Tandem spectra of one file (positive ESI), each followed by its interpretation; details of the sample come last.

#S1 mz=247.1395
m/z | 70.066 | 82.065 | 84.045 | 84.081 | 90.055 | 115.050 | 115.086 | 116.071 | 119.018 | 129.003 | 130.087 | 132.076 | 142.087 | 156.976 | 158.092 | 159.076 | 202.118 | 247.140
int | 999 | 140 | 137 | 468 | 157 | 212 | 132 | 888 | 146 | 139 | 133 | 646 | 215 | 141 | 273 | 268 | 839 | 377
annotation | C4H8N+ | C5H8N+ | C4H6NO+ | C5H10N+ | C3H8NO2+ | C4H7N2O2+ | C5H11N2O+ | C5H10NO2+ | - | - | C6H12NO2+ | C4H10N3O2+ | C7H12NO2+ | - | C6H12N3O2+ | C6H11N2O3+ | C8H16N3O3+ | precursor
ID: Tentative composition C9H19N4O4+. This ion alone may not settle the call. Eluted at 16 s.

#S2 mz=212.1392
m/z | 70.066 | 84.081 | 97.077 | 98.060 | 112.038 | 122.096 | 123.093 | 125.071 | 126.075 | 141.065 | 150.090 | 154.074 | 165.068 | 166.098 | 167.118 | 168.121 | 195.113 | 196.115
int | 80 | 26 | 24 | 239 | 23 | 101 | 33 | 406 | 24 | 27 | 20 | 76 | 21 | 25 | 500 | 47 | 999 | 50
annotation | C4H8N+ | - | - | C5H8NO+ | - | C8H12N+ | - | C6H9N2O+ | - | - | - | - | - | - | C9H15N2O+ | - | - | -
ID: The ion is C10H18N3O2+. Likely class: Carboxylic acids and derivatives. Eluted at 16 s.
Chance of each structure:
NCCCC1NC(=O)C2CCCN2C1=O as [M+H]+ (0.21)
3,6-bis(prop-2-enyl)piperazine-2,5-dione, C=CCC1NC(=O)C(CC=C)NC1=O as [M+NH4]+ (0.06)
C=CCC1NC(=O)C2CCCN2C1=O as [M+NH4]+ (0.05)
O=C1C2CCCN2C(=O)C2CCCN12 as [M+NH4]+ (0.03)
other (0.65)

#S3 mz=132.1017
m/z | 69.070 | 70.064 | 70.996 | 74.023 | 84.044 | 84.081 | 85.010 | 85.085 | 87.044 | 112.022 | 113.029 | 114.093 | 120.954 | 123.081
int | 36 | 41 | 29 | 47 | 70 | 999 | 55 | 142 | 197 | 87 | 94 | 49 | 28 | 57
annotation | - | C4H8N+ | - | C2H4NO2+ | C4H6NO+ | C5H10N+ | - | - | C4H7O2+ | - | - | C6H12NO+ | - | -
ID: C6H14NO2+; most likely C6H13NO2 as [M+H]+. No structure assigned. Eluted at 16 s.
Chance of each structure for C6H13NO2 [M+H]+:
4-(2-Hydroxyethyl)morpholine, OCCN1CCOCC1 (0.38)
other (0.62)

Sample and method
Organism or sample type: Homo sapiens
MS platform: maXis
Run details: extract: 90% ethanol, resuspended in 50% methanol; method: C18 RP-UHPLC, positive ESI, Bruker maXis Impact HD; material: feces (swab extract)
Study: feeding study
Accession: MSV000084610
